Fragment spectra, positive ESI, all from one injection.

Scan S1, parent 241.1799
strong (>30%): 67.055 [C5H7+] 69.071 [C5H9+] 81.071 [C6H9+] 93.071 [C7H9+] 95.086 [C7H11+] 107.086 [C8H11+] 109.102 [C8H13+] 113.060 119.086 [C9H11+] 121.102 [C9H13+] 123.081 [C8H11O+] 123.117 [C9H15+] 133.102 135.117 [C10H15+] 163.149 177.165 [C13H21+ (CH2O2 + H2O lost)] 187.149 [C14H19+ (3 H2O lost)] 205.159 [C14H21O+ (2 H2O lost)] 223.170 [C14H23O2+ (H2O lost)]
medium (5-30%): 57.071 [C4H9+] 83.086 [C6H11+] 97.065 [C6H9O+] 111.081 [C7H11O+] 127.112 137.096 147.117 [C11H15+ (C3H10O3 lost)] 149.133 [C11H17+ (C3H8O3 lost)] 225.043
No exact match. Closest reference: 8-hydroxy-8-(3-octyloxiran-2-yl)octanoic acid, CCCCCCCCC1OC1C(O)CCCCCCC(=O)O ([M+H-H2O]+ 297.2424), shifted by -56.0626 (-C4H8). Ion formula C14H25O3+. The formula is firmer than the structure. Retention 13.7 min.

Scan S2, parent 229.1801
strong (>30%): 81.071 [C6H9+] 95.086 [C7H11+] 109.102 [C8H13+] 165.164 [C12H21+ (CH2O2 + H2O lost)] 175.149 [C13H19+ (3 H2O lost)] 193.159 [C13H21O+ (2 H2O lost)]
medium (5-30%): 69.071 [C5H9+] 83.086 [C6H11+] 85.065 [C5H9O+] 86.097 97.065 [C6H9O+] 99.081 [C6H11O+] 101.097 [C6H13O+] 107.086 [C8H11+] 111.081 [C7H11O+] 113.097 [C7H13O+] 119.086 [C9H11+] 123.081 [C8H11O+] 123.117 [C9H15+] 132.102 133.101 [C10H13+ (C3H12O3 lost)] 135.117 [C10H15+ (C3H10O3 lost)] 147.117 [C11H15+ (C2H10O3 lost)] 151.112 [C10H15O+ (C3H10O2 lost)] 165.128 [C11H17O+ (C2H8O2 lost)] 183.175 [C12H23O+ (CH2O2 lost)] 193.123 211.169 [C13H23O2+ (H2O lost)]
Level 4: C13H24O3 | [M+H]+. Retention 13.6 min.

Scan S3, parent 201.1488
strong (>30%): 57.071 [C4H9+] 127.112 [C8H15O+ (C3H6O2 lost)] 201.149 [C11H21O3+ precursor]
medium (5-30%): 57.034 [C3H5O+] 67.055 [C5H7+] 81.071 [C6H9+] 89.060 103.076 [C5H11O2+ (C6H10O lost)] 109.102 [C8H13+ (C3H8O3 lost)] 145.123 [C8H17O2+ (C3H4O lost)]
weak (<5%): 55.055 69.071 71.050 83.086 95.086 [C7H11+] 101.060 137.133
Composition C11H21O3+; not identified further. Estimated probability 1.00. Retention 13.6 min.

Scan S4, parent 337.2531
strong (>30%): 337.254 [C24H33O+ precursor]
medium (5-30%): 81.071 [C6H9+] 93.071 [C7H9+] 95.086 [C7H11+] 105.071 [C8H9+] 107.086 [C8H11+] 109.065 [C7H9O+] 109.102 [C8H13+] 111.081 [C7H11O+] 119.086 [C9H11+] 121.102 [C9H13+] 123.081 [C8H11O+] 123.117 [C9H15+] 133.101 [C10H13+] 135.117 [C10H15+] 137.097 [C9H13O+] 139.112 [C9H15O+] 145.102 [C11H13+] 147.117 [C11H15+] 149.133 [C11H17+] 153.092 159.117 [C12H15+] 161.133 [C12H17+] 165.091 173.133 [C13H17+] 223.149 [C17H19+] 301.217 319.242 [C24H31+ (H2O lost)]
Tentative composition C24H33O+. Estimated probability 0.59. Retention 13.7 min.

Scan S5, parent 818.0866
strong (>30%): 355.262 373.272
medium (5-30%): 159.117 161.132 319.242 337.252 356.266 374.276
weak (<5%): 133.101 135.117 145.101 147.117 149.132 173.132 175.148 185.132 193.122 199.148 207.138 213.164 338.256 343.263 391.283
Unknown. Retention 13.7 min.

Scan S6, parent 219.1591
strong (>30%): 57.071 [C4H9+] 127.112 [C8H15O+ (C3H8O3 lost)]
medium (5-30%): 67.055 [C5H7+] 109.102 [C8H13+] 145.123 [C8H17O2+ (C3H6O2 lost)] 201.149 [C11H21O3+ (H2O lost)]
weak (<5%): 57.034 [C3H5O+] 89.060 [C4H9O2+]
Lipid MG 8:0 (C11H22O4, [M+H]+), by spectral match. Retention 13.7 min.

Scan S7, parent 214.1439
strong (>30%): 84.081 [C5H10N+] 85.065 [C5H9O+] 97.065 [C6H9O+] 123.081 [C8H11O+ (C3H9NO2 lost)] 168.138 [C10H18NO+ (CH2O2 lost)] 214.144 [C11H20NO3+ precursor]
medium (5-30%): 55.055 [C4H7+] 57.034 [C3H5O+] 57.071 [C4H9+] 67.055 [C5H7+] 69.071 [C5H9+] 79.055 [C6H7+] 81.071 [C6H9+] 82.074 83.086 [C6H11+] 93.071 [C7H9+] 95.086 [C7H11+] 99.045 [C5H7O2+] 103.076 [C5H11O2+] 107.086 [C8H11+] 109.102 [C8H13+] 121.102 [C9H13+ (C2H7NO3 lost)] 130.087 [C6H12NO2+ (C5H8O lost)] 135.117 [C10H15+ (CH5NO3 lost)] 149.133 150.136 151.148 181.123
C11H20NO3+; most likely C11H19NO3 as [M+H]+. No structure assigned. Estimated probability 0.84. Retention 13.6 min.

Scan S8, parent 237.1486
strong (>30%): 93.071 [C7H9+] 95.086 [C7H11+] 107.086 [C8H11+] 109.102 [C8H13+] 119.086 [C9H11+] 121.102 [C9H13+] 123.081 [C8H11O+] 135.081 [C9H11O+] 137.096 [C9H13O+] 145.102 [C11H13+ (C3H8O3 lost)] 159.117 [C12H15+ (C2H6O3 lost)] 173.133 [C13H17+ (CH2O2 + H2O lost)] 175.112 [C12H15O+ (C2H6O2 lost)] 177.092 [C11H13O2+ (C3H8O lost)] 177.128 [C12H17O+ (C2H4O2 lost)] 179.071 [C10H11O3+ (C4H10 lost)] 179.107 [C11H15O2+ (C3H6O lost)] 191.144 [C13H19O+ (CH2O2 lost)] 201.128 [C14H17O+ (2 H2O lost)] 219.102 219.138 [C14H19O2+ (H2O lost)]
medium (5-30%): 57.071 [C4H9+] 81.071 [C6H9+] 95.050 [C6H7O+] 111.081 [C7H11O+] 135.117 [C10H15+] 155.053 163.112 [C11H15O+ (C3H6O2 lost)]
C14H21O3+; most likely C14H20O3 as [M+H]+. No structure assigned. Estimated probability 0.80. Retention 13.7 min.

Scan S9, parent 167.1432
strong (>30%): 85.065 [C5H9O+ (C6H10 lost)] 93.071 [C7H9+ (C4H10O lost)] 107.086 [C8H11+ (C3H8O lost)] 121.102 [C9H13+ (C2H6O lost)] 123.117 [C9H15+ (C2H4O lost)] 149.024 149.096 149.133 [C11H17+ (H2O lost)] 167.143 [C11H19O+ precursor]
medium (5-30%): 67.055 [C5H7+] 69.034 [C4H5O+ (C7H14 lost)] 69.071 [C5H9+ (C6H10O lost)] 79.055 [C6H7+ (C5H12O lost)] 81.071 [C6H9+ (C5H10O lost)] 83.086 [C6H11+ (C5H8O lost)] 95.086 [C7H11+ (C4H8O lost)] 97.066 [C6H9O+ (C5H10 lost)] 109.066 [C7H9O+ (C4H10 lost)] 109.102 [C8H13+ (C3H6O lost)] 111.044 111.081 [C7H11O+ (C4H8 lost)] 121.065 123.081 [C8H11O+ (C3H8 lost)] 125.096 [C8H13O+ (C3H6 lost)] 131.086 139.076 139.112 [C9H15O+ (C2H4 lost)] 149.045
Composition C11H19O+; not identified further. Estimated probability 1.00. Retention 13.7 min.

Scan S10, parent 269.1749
strong (>30%): 81.071 [C6H9+] 95.086 [C7H11+] 107.086 [C8H11+] 109.102 [C8H13+] 113.060 [C6H9O2+] 121.102 [C9H13+] 123.081 [C8H11O+] 137.096 [C9H13O+]
medium (5-30%): 69.071 [C5H9+] 83.086 [C6H11+] 93.071 [C7H9+] 97.065 [C6H9O+] 99.081 [C6H11O+] 109.065 [C7H9O+] 111.081 [C7H11O+] 123.117 [C9H15+] 125.096 [C8H13O+] 133.102 [C10H13+] 135.117 [C10H15+] 147.117 [C11H15+] 149.097 [C10H13O+] 151.112 [C10H15O+] 163.112 [C11H15O+] 187.149 [C14H19+ (CH6O4 lost)] 205.159 [C14H21O+ (CH2O2 + H2O lost)] 223.169 [C14H23O2+ (CH2O2 lost)] 233.154 [C15H21O2+ (2 H2O lost)] 241.964
Composition C15H25O4+; not identified further. Estimated probability 1.00. Retention 13.6 min.

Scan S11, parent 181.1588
strong (>30%): 109.102 [C8H13+ (C4H8O lost)] 123.081 [C8H11O+ (C4H10 lost)]
medium (5-30%): 57.034 [C3H5O+] 67.055 [C5H7+] 81.071 [C6H9+] 93.071 [C7H9+ (C5H12O lost)] 107.086 [C8H11+ (C4H10O lost)] 121.102 [C9H13+ (C3H8O lost)] 135.117 [C10H15+ (C2H6O lost)] 139.112 [C9H15O+ (C3H6 lost)] 163.148 [C12H19+ (H2O lost)] 181.159 [C12H21O+ precursor]
weak (<5%): 69.071 71.050 79.055 85.065 95.086 [C7H11+ (C5H10O lost)] 97.066 111.081 121.065 123.117 [C9H15+ (C3H6O lost)] 124.084 125.060 135.081 145.101 163.076 163.112
Composition C12H21O+; not identified further. Estimated probability 1.00. Retention 13.7 min.

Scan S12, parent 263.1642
strong (>30%): 83.050 [C5H7O+] 119.086 [C9H11+] 120.081 121.102 [C9H13+] 133.102 [C10H13+] 137.096 [C9H13O+] 149.096 [C10H13O+] 179.107 [C11H15O2+ (C5H8O lost)] 263.165 [C16H23O3+ precursor]
medium (5-30%): 81.071 [C6H9+] 93.071 [C7H9+] 95.086 [C7H11+] 97.066 [C6H9O+] 105.070 [C8H9+] 107.086 [C8H11+] 109.065 [C7H9O+] 109.102 [C8H13+] 123.081 [C8H11O+] 135.081 [C9H11O+] 135.117 [C10H15+] 161.097 [C11H13O+] 166.087 185.133 [C14H17+ (C2H6O3 lost)] 199.149 [C15H19+ (CH2O2 + H2O lost)] 203.144 [C14H19O+ (C2H4O2 lost)] 217.124 [C14H17O2+ (C2H6O lost)] 227.143 [C16H19O+ (2 H2O lost)] 245.154 [C16H21O2+ (H2O lost)]
Formula C16H22O3 ([M+H]+), rings plus double bonds: 6. No structure assigned. Retention 13.7 min.

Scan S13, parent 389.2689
strong (>30%): 229.159 [C16H21O+] 261.186 [C17H25O2+] 335.237 [C24H31O+ (3 H2O lost)] 353.248 [C24H33O2+ (2 H2O lost)] 371.258 [C24H35O3+ (H2O lost)]
medium (5-30%): 81.071 [C6H9+] 95.086 [C7H11+] 105.070 [C8H9+] 107.086 [C8H11+] 119.086 [C9H11+] 121.101 [C9H13+] 123.081 [C8H11O+] 133.101 [C10H13+] 135.117 [C10H15+] 145.101 [C11H13+] 147.117 [C11H15+] 149.096 [C10H13O+] 159.117 [C12H15+] 163.112 [C11H15O+] 175.112 [C12H15O+] 177.128 [C12H17O+] 189.128 [C13H17O+] 199.148 [C15H19+] 207.138 [C13H19O2+] 211.148 [C16H19+] 225.164 [C17H21+] 243.175 [C17H23O+] 317.227 [C24H29+ (H8O4 lost)]
Composition C24H37O4+; not identified further. Class: Steroids and steroid derivatives. May be an in-source fragment. Estimated probability 1.00. Retention 13.6 min.

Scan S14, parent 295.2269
strong (>30%): 67.055 [C5H7+] 69.071 [C5H9+] 81.071 [C6H9+] 83.086 [C6H11+] 93.071 [C7H9+] 95.086 [C7H11+] 107.086 [C8H11+] 109.102 [C8H13+] 111.081 [C7H11O+] 119.086 [C9H11+] 121.102 [C9H13+] 123.081 [C8H11O+] 126.022 133.101 [C10H13+] 135.117 [C10H15+] 147.117 [C11H15+] 151.112 [C10H15O+] 212.005 277.217 [C18H29O2+ (H2O lost)]
medium (5-30%): 97.065 [C6H9O+] 99.081 [C6H11O+] 108.012 125.096 [C8H13O+] 149.024 149.097 [C10H13O+] 149.133 [C11H17+] 161.133 [C12H17+] 163.112 [C11H15O+]
Composition C18H31O3+; not identified further. Estimated probability 1.00. Retention 13.7 min.

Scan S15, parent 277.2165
strong (>30%): 67.055 [C5H7+] 69.071 [C5H9+] 72.082 79.055 [C6H7+] 81.071 [C6H9+] 93.071 [C7H9+] 95.086 [C7H11+] 105.070 [C8H9+] 107.086 [C8H11+] 109.102 [C8H13+] 119.086 [C9H11+] 121.102 [C9H13+] 123.081 [C8H11O+] 133.102 [C10H13+] 135.117 [C10H15+] 147.117 [C11H15+] 149.024 149.133 [C11H17+] 242.118 277.217 [C18H29O2+ precursor]
medium (5-30%): 91.055 [C7H7+] 123.117 [C9H15+] 159.117 [C12H15+] 161.096 [C11H13O+] 161.133 [C12H17+] 175.112 [C12H15O+] 175.149 [C13H19+] 259.206 [C18H27O+ (H2O lost)]
Composition C18H29O2+; not identified further. Estimated probability 1.00. Retention 13.6 min.

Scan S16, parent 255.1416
strong (>30%): 109.102 [C8H13+] 137.096 [C9H13O+] 155.053 [C8H11OS+] 179.107 [C11H15O2+ (C3H8S lost)] 189.128 [C13H17O+ (CH6OS lost)] 219.139 [C14H19O2+ (H4S lost)]
medium (5-30%): 67.055 [C5H7+] 69.071 [C5H9+] 81.071 [C6H9+] 93.071 [C7H9+] 95.086 [C7H11+] 97.065 [C6H9O+] 99.081 [C6H11O+] 107.086 [C8H11+] 119.086 [C9H11+] 121.102 [C9H13+] 123.081 [C8H11O+] 135.117 [C10H15+] 139.112 [C9H15O+] 147.117 [C11H15+] 159.117 [C12H15+ (C2H8O2S lost)] 173.133 [C13H17+ (CH6O2S lost)] 177.128 [C12H17O+ (C2H6OS lost)] 181.069 [C10H13OS+ (C4H10O lost)] 191.144 [C13H19O+ (CH4OS lost)] 237.131 [C14H21OS+ (H2O lost)] 237.150 237.184
Composition C14H23O2S+; not identified further. Estimated probability 0.93. Retention 13.7 min.

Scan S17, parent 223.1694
strong (>30%): 67.055 [C5H7+] 81.071 [C6H9+] 85.029 [C4H5O2+] 93.071 [C7H9+] 95.086 [C7H11+] 107.086 [C8H11+] 109.102 [C8H13+] 119.086 [C9H11+] 121.102 [C9H13+] 123.081 [C8H11O+] 127.112 [C8H15O+ (C6H8O lost)] 135.117 [C10H15+ (C4H8O2 lost)] 145.102 [C11H13+ (C3H10O2 lost)] 147.117 [C11H15+ (C3H8O2 lost)] 149.024 149.096 [C10H13O+ (C4H10O lost)] 163.112 [C11H15O+ (C3H8O lost)] 163.148 [C12H19+ (C2H4O2 lost)] 165.091 [C10H13O2+ (C4H10 lost)] 177.164 [C13H21+ (CH2O2 lost)] 187.149 [C14H19+ (2 H2O lost)] 205.159 [C14H21O+ (H2O lost)] 223.170 [C14H23O2+ precursor]
medium (5-30%): 69.034 [C4H5O+] 123.117 [C9H15+] 135.081 [C9H11O+ (C5H12O lost)] 139.112 [C9H15O+ (C5H8O lost)] 205.123
Composition C14H23O2+; not identified further. Estimated probability 1.00. Retention 13.7 min.

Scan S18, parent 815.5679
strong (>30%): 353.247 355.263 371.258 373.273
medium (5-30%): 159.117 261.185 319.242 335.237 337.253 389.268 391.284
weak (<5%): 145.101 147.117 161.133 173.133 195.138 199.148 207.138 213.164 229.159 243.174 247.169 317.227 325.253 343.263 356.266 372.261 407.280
Unknown. Retention 13.7 min.

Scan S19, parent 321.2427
strong (>30%): 69.071 [C5H9+] 81.071 [C6H9+] 83.086 [C6H11+] 93.071 [C7H9+] 95.086 [C7H11+] 107.086 [C8H11+] 109.102 [C8H13+] 119.086 [C9H11+] 121.102 [C9H13+] 123.117 [C9H15+] 125.060 [C7H9O2+] 133.102 [C10H13+] 135.081 [C9H11O+] 135.117 [C10H15+] 137.096 [C9H13O+] 153.091 [C9H13O2+] 159.117 [C12H15+] 165.091 [C10H13O2+]
medium (5-30%): 85.066 [C5H9O+] 97.065 [C6H9O+] 111.081 [C7H11O+] 123.081 [C8H11O+] 125.097 [C8H13O+] 147.117 [C11H15+] 149.133 [C11H17+] 163.112 [C11H15O+] 175.112 [C12H15O+] 205.123 [C13H17O2+]
C20H33O3+; most likely C20H32O3 as [M+H]+. No structure assigned. Estimated probability 0.74. Retention 13.6 min.

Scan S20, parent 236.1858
strong (>30%): 57.071 [C4H9+] 127.112 [C8H15O+] 201.149 [C11H21O3+ (H2O + NH3 lost)]
medium (5-30%): 109.102 [C8H13+] 145.123 [C8H17O2+ (C3H9NO2 lost)] 175.112
weak (<5%): 57.034 67.055 107.086 121.102 123.081 135.081 137.096 159.117 177.091 177.128 179.071 179.107 195.175 202.152 219.103 219.138
Composition C11H26NO4+; not identified further. Estimated probability 1.00. Retention 13.6 min.

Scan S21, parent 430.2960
strong (>30%): 294.243 [C18H32NO2+] 335.238 [C24H31O+ (C2H9NO3 lost)] 353.248 [C24H33O2+ (C2H7NO2 lost)] 371.259 [C24H35O3+ (C2H5NO lost)]
medium (5-30%): 81.071 [C6H9+] 93.070 [C7H9+] 95.086 [C7H11+] 97.065 [C6H9O+] 107.086 [C8H11+] 109.102 [C8H13+] 121.102 [C9H13+] 123.081 [C8H11O+] 135.117 [C10H15+] 145.102 [C11H13+] 157.102 [C12H13+] 159.117 [C12H15+] 185.133 [C14H17+] 195.138 [C12H19O2+] 209.134 [C16H17+] 211.149 [C16H19+] 225.164 [C17H21+] 227.144 [C16H19O+] 245.154 [C16H21O2+] 247.206 [C17H27O+] 276.233 [C18H30NO+] 282.243 [C17H32NO2+] 317.227 [C24H29+] 389.269 [C24H37O4+ (C2H3N lost)]
Tentative composition C26H40NO4+. Another ion of the same compound would help confirm this. Estimated probability 0.87. Retention 13.6 min.

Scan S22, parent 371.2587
strong (>30%): 229.159 [C16H21O+] 261.186 [C17H25O2+] 335.238 [C24H31O+ (2 H2O lost)] 353.248 [C24H33O2+ (H2O lost)] 371.259 [C24H35O3+ precursor]
medium (5-30%): 73.048 81.071 [C6H9+] 91.058 95.086 [C7H11+] 101.060 [C5H9O2+] 107.086 [C8H11+] 109.102 [C8H13+] 119.086 [C9H11+] 121.102 [C9H13+] 123.081 [C8H11O+] 133.102 [C10H13+] 135.117 [C10H15+] 145.102 [C11H13+] 147.117 [C11H15+] 149.096 [C10H13O+] 157.102 [C12H13+] 159.117 [C12H15+] 161.133 [C12H17+] 199.149 [C15H19+] 211.149 [C16H19+] 225.164 [C17H21+] 243.175 [C17H23O+] 285.010
Composition C24H35O3+; not identified further. Class: Steroids and steroid derivatives. Estimated probability 1.00. Retention 13.7 min.

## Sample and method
Species: Mus musculus
Acquired on: Q-Exactive
Study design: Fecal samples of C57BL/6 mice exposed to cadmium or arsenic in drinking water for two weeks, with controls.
Run details: strain: C57BL/6; method: nanoLC Q-Exactive positive DDA; material: feces; time: 2 weeks exposure; medium: drinking water
Study: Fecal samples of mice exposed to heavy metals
